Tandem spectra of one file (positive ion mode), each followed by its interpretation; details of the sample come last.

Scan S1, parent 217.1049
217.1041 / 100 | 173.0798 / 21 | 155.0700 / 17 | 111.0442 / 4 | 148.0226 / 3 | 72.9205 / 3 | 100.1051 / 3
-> Unassigned. Observed at 13.5 min.

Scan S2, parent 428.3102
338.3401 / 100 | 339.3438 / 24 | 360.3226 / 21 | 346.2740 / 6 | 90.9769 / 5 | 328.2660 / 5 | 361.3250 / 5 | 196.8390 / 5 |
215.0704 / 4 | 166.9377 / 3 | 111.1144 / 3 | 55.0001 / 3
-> No confident match or formula. Observed at 13.6 min.

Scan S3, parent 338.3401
338.3402 / 100 precursor | 69.0705 / 52 C5H9+ | 97.1014 / 51 C7H13+ | 83.0860 / 41 C6H11+ | 95.0858 / 40 C7H11+ | 81.0703 / 38 C6H9+ | 135.1165 / 31 C10H15+ | 149.1322 / 26 C11H17+ loss of C11H27NO |
121.1011 / 26 C9H13+ | 109.1013 / 26 C8H13+ | 303.3033 / 25 C22H39+ loss of H2O + NH3 | 114.0914 / 21 C6H12NO+ | 321.3145 / 19 C22H41O+ loss of NH3 | 111.1170 / 19 C8H15+
-> The ion is C22H44NO+. Class: Fatty Acyls. Possibly formed in the source. Observed at 13.7 min.

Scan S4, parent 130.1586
130.1587 / 100 precursor | 74.0968 / 11 C4H12N+ loss of C4H8 | 88.1124 / 9 C5H14N+ loss of C3H6 | 57.0704 / 8 C4H9+ loss of C4H11N | 72.9207 / 6 | 71.0387 / 5
-> The ion is C8H20N+. Class: Organonitrogen compounds. Observed at 13.7 min.

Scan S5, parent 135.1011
73.0653 / 100 C4H9O+ loss of C2H6O2 | 89.0600 / 20 C4H9O2+ loss of C2H6O | 117.0909 / 3
-> The ion is C6H15O3+. Class: Organooxygen compounds. Observed at 13.9 min.

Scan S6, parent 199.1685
69.0705 / 100 C5H9+ loss of C7H14O2 | 74.0969 / 72 | 111.1168 / 47 C8H15+ loss of C4H8O2 | 100.0761 / 9 | 69.0341 / 7 C4H5O+ loss of C8H18O | 144.8977 / 7 | 188.0562 / 7 | 135.1766 / 6 |
81.9075 / 6 | 89.0604 / 6 | 60.9925 / 6 | 82.9159 / 6
-> C12H23O2+; most likely C12H22O2 as [M+H]+. No structure assigned. Observed at 14.0 min.

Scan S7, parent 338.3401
69.0704 / 100 C5H9+ | 83.0859 / 84 C6H11+ | 97.1014 / 78 C7H13+ | 81.0703 / 77 C6H9+ | 95.0857 / 74 C7H11+ | 135.1164 / 59 C10H15+ | 109.1012 / 47 C8H13+ | 149.1321 / 45 C11H17+ loss of C11H27NO |
121.1010 / 44 C9H13+ | 303.3041 / 41 C22H39+ loss of H2O + NH3 | 114.0912 / 36 C6H12NO+ | 100.0759 / 36 C5H10NO+ | 67.0548 / 34 C5H7+ | 57.0706 / 33 C4H9+
-> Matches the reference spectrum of FA 22:1 amide: C22H43NO, ion [M+H]+. The chain is known only by its carbons and double bonds. Observed at 14.0 min.

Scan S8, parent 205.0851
149.0230 / 100 C8H5O3+ loss of C4H8 | 87.0444 / 14 C4H7O2+ loss of C8H6O | 57.0705 / 13 C4H9+ loss of C8H4O3 | 150.0267 / 4 | 190.9408 / 3 | 120.1119 / 3 | 113.9408 / 2
-> The ion is C12H13O3+. Observed at 14.0 min.

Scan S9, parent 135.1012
73.0653 / 100 C4H9O+ loss of C2H6O2 | 89.0601 / 20 C4H9O2+ loss of C2H6O | 107.0494 / 3 | 59.0497 / 2
-> The ion is C6H15O3+. Observed at 14.1 min.

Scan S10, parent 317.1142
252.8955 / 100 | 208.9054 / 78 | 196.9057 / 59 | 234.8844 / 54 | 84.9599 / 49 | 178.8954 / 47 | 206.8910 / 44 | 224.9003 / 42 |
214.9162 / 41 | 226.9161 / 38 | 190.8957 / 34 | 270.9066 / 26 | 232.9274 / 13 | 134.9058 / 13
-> Unassigned. Observed at 14.3 min.

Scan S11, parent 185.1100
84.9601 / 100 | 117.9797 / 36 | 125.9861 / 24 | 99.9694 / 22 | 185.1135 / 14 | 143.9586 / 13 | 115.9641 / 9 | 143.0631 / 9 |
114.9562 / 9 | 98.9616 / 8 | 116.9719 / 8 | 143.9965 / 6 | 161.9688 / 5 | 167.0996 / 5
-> Unknown. Observed at 14.3 min.

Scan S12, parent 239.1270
105.0336 / 100 C7H5O+ loss of C6H14O3 | 163.0749 / 82 C10H11O2+ loss of C3H8O2 | 59.0497 / 39 C3H7O+ loss of C10H12O3 | 103.0755 / 16 C5H11O2+ loss of C8H8O2 | 91.0546 / 11 C7H7+ loss of C6H12O4 | 84.9601 / 6 | 198.0446 / 6 | 149.0230 / 6 |
216.0545 / 6 | 95.0858 / 6 C7H11+ loss of C6H8O4 | 149.0597 / 5 C9H9O2+ loss of C4H10O2 | 89.0603 / 4 C4H9O2+ loss of C9H10O2 | 113.9642 / 4 | 106.0372 / 3
-> C13H19O4+; most likely C13H18O4 as [M+H]+. No structure assigned. Observed at 14.3 min.
Chance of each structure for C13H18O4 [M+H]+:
- 2-[2-(2-methoxyethoxy)ethoxy]-1-phenylethanone, COCCOCCOCC(=O)c1ccccc1 14%
- 1-(2-hydroxypropoxy)propan-2-yl benzoate, CC(O)COCC(C)OC(=O)c1ccccc1 9%
- something else 77%

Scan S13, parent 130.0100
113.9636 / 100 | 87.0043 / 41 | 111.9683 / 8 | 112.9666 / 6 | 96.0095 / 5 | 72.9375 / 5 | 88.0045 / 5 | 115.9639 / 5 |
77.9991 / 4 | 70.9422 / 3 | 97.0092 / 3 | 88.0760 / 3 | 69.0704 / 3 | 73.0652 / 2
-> No annotation. Observed at 14.4 min.

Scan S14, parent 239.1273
105.0335 / 100 C7H5O+ loss of C6H14O3 | 163.0748 / 89 C10H11O2+ loss of C3H8O2 | 59.0498 / 48 C3H7O+ loss of C10H12O3 | 216.0321 / 16 | 103.0755 / 15 C5H11O2+ loss of C8H8O2 | 113.9640 / 13 | 198.0210 / 12 | 149.0596 / 5 C9H9O2+ loss of C4H10O2 |
164.0792 / 5 | 193.0157 / 5 | 149.0232 / 5 | 155.9749 / 5 | 119.0852 / 4 C9H11+ loss of C4H8O4 | 106.0369 / 4
-> C13H19O4+; most likely C13H18O4 as [M+H]+. No structure assigned. Observed at 14.5 min.
Chance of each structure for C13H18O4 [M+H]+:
- 2-[2-(2-methoxyethoxy)ethoxy]-1-phenylethanone, COCCOCCOCC(=O)c1ccccc1 14%
- 1-(2-hydroxypropoxy)propan-2-yl benzoate, CC(O)COCC(C)OC(=O)c1ccccc1 9%
- something else 77%

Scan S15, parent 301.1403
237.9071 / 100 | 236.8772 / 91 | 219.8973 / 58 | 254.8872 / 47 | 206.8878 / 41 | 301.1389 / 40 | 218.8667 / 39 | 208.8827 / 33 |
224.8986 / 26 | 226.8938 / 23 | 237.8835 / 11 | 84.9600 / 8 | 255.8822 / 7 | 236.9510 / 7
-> Unassigned. Observed at 14.5 min.

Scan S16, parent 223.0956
149.0229 / 100 C8H5O3+ loss of C4H10O | 177.0541 / 11 C10H9O3+ loss of C2H6O | 113.9636 / 11 | 141.9582 / 9 | 150.0262 / 5 | 159.9686 / 2
-> Diethyl phthalate, CCOC(=O)c1ccccc1C(=O)OCC; C12H14O4, [M+H]+. No standard was run. Class: Benzene and substituted derivatives. Observed at 14.6 min.
Chance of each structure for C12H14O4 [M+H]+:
- Diethyl phthalate, CCOC(=O)c1ccccc1C(=O)OCC 94%
- something else 6%

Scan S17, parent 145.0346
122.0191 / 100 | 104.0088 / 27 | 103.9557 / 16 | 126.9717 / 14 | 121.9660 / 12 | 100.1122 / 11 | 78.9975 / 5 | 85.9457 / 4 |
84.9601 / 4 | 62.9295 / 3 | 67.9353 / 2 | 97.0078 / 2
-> No confident match or formula. Observed at 14.6 min.

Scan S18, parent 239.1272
105.0336 / 100 C7H5O+ loss of C6H14O3 | 163.0748 / 83 C10H11O2+ loss of C3H8O2 | 59.0498 / 45 C3H7O+ loss of C10H12O3 | 103.0754 / 26 C5H11O2+ loss of C8H8O2 | 91.0545 / 14 C7H7+ loss of C6H12O4 | 198.0210 / 11 | 89.0602 / 6 C4H9O2+ loss of C9H10O2 | 164.0779 / 5 |
95.0856 / 5 C7H11+ loss of C6H8O4 | 84.9600 / 4 | 149.0594 / 4 C9H9O2+ loss of C4H10O2 | 119.0854 / 4 C9H11+ loss of C4H8O4 | 106.0372 / 4 | 101.0597 / 4
-> C13H19O4+; most likely C13H18O4 as [M+H]+. No structure assigned. Observed at 14.7 min.
Chance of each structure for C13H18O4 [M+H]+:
- 2-[2-(2-methoxyethoxy)ethoxy]-1-phenylethanone, COCCOCCOCC(=O)c1ccccc1 14%
- 1-(2-hydroxypropoxy)propan-2-yl benzoate, CC(O)COCC(C)OC(=O)c1ccccc1 9%
- something else 77%

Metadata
The study covers: Bacteria, Fungi
MS platform: Q Exactive Plus
Preparation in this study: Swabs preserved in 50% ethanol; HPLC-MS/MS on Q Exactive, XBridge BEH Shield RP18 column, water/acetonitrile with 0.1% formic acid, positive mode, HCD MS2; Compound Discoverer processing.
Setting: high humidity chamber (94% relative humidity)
Material: building material coupon swab
Data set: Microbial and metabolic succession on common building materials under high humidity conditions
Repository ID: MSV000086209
